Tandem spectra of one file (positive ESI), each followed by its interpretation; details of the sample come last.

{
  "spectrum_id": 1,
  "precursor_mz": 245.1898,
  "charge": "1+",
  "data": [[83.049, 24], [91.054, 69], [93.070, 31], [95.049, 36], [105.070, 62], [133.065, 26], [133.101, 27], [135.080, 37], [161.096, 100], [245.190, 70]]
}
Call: The ion is C17H25O+. (p = 1.00). Retention time: 10.4 min.

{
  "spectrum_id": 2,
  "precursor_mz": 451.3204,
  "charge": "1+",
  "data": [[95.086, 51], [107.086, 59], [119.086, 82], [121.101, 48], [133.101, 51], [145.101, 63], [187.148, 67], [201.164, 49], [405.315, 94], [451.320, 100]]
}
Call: Assigned ions: 405.315 C29H41O+, 187.148 C14H19+, 145.101 C11H13+, 119.086 C9H11+, 107.086 C8H11+, 95.086 C7H11+. The ion is C30H43O3+. Class: Prenol lipids. (p = 1.00). Retention time: 10.6 min.

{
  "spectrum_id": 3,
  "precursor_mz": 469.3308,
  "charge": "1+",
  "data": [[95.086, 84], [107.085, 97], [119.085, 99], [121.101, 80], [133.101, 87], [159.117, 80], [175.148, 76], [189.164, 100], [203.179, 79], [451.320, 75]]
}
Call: The ion is C30H45O4+. (p = 1.00). Retention time: 10.6 min.

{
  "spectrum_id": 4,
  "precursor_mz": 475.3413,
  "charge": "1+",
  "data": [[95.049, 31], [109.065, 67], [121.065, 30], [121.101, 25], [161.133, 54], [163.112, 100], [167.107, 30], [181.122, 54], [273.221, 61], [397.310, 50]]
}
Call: Assigned ions: 397.310 C27H41O2+, 273.221 C19H29O+, 181.122 C11H17O2+, 163.112 C11H15O+, 161.133 C12H17+, 109.065 C7H9O+. The ion is C29H47O5+. (p = 0.96). Retention time: 10.8 min.

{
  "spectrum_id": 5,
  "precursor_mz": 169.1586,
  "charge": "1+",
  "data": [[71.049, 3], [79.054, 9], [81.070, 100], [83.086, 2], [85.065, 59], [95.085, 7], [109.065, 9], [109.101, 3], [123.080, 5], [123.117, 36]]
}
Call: Peaks explained: 123.117 C9H15+, 95.085 C7H11+, 85.065 C5H9O+, 81.070 C6H9+, 79.054 C6H7+. The ion is C11H21O+. (p = 1.00). Retention time: 11.0 min.

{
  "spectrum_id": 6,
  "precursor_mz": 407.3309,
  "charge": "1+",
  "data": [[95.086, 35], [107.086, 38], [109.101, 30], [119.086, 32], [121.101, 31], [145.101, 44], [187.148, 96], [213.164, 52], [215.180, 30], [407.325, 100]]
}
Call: The ion is C29H43O+. (p = 0.95). Retention time: 11.2 min.

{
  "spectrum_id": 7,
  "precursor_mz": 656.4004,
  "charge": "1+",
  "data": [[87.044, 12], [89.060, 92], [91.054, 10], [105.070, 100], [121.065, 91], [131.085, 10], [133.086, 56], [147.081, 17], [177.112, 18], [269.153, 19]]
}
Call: Peaks explained: 133.086 C6H13O3+, 121.065 C8H9O+, 105.070 C8H9+, 89.060 C4H9O2+. C34H58NO11+; most likely C34H54O11 as [M+NH4]+. No structure assigned. (p = 0.97). Retention time: 11.2 min.
Structure candidates for C34H54O11 [M+NH4]+, most likely first: CC(c1ccccc1)c1ccc(OCCOCCOCCOCCOCCOCCOCCOCCOCCOCCO)cc1 (in silico) 0.08; CC(c1ccccc1)c1ccccc1OCCOCCOCCOCCOCCOCCOCCOCCOCCOCCO (in silico) 0.03; something else 0.89

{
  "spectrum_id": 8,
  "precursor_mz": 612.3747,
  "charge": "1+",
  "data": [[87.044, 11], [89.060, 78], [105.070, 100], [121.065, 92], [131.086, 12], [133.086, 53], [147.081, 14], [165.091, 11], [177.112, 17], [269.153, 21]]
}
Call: C32H54NO10+; most likely C32H50O10 as [M+NH4]+. No structure assigned. (p = 0.90). Retention time: 11.2 min.
Structure candidates for C32H50O10 [M+NH4]+, most likely first: CC(c1ccccc1)c1ccc(OCCOCCOCCOCCOCCOCCOCCOCCOCCO)cc1 (in silico) 0.09; OCCOCCOCCOCCOCCOCCOCCOCCOCCOc1ccccc1CCc1ccccc1 (in silico) 0.03; something else 0.88

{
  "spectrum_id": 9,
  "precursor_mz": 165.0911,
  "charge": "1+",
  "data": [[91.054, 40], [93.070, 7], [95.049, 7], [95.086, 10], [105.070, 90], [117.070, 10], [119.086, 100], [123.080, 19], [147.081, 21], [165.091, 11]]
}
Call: Assigned ions: 119.086 C9H11+, 105.070 C8H9+. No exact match. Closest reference: 3-hydroxy-4,6-nonadienoic acid, CCC=CC=CC(O)CC(=O)O ([M+H-H2O]+ 153.0910), shifted by +12.0000 (+C). That gives C10H13O2+. The formula is firmer than the structure. Retention time: 11.3 min.

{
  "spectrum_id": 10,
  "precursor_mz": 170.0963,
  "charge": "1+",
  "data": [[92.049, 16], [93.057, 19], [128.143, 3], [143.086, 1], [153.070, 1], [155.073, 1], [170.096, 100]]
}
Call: The precursor loses H3N (ammonia) to 153.070, CHN (hydrogen cyanide) to 143.086, C6H6 (benzene) to 92.049. [M+H]+ of Diphenylamine (C12H11N); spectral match. c1ccc(Nc2ccccc2)cc1. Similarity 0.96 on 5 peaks. Retention time: 11.7 min.

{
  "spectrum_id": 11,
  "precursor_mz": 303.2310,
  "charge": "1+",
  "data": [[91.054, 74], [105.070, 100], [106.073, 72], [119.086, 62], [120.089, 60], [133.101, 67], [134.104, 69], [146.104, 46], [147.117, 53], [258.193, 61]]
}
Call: The ion is C20H31O2+. (p = 0.99). Retention time: 11.8 min.
Structure candidates for C20H30O2 [M+H]+, most likely first: Mibolerone, CC1CC2=CC(=O)CCC2C2CCC3(C)C(CCC3(C)O)C12 0.06; Stenbolone, CC1=CC2(C)C(CCC3C2CCC2(C)C(O)CCC32)CC1=O 0.04; something else 0.90

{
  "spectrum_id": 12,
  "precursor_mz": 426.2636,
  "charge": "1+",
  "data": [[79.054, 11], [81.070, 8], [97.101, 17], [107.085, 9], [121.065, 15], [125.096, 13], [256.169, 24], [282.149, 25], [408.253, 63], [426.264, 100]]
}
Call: C26H36NO4+; most likely C26H35NO4 as [M+H]+. No structure assigned. (p = 0.94). Retention time: 11.8 min.

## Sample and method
Organism: Solanum lycopersicum
MS platform: Q Exactive
Method: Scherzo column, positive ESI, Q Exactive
Extract: methanol-water (1:1)
Material: Roots
Title: Tomato Endophyte Positive Mode
MassIVE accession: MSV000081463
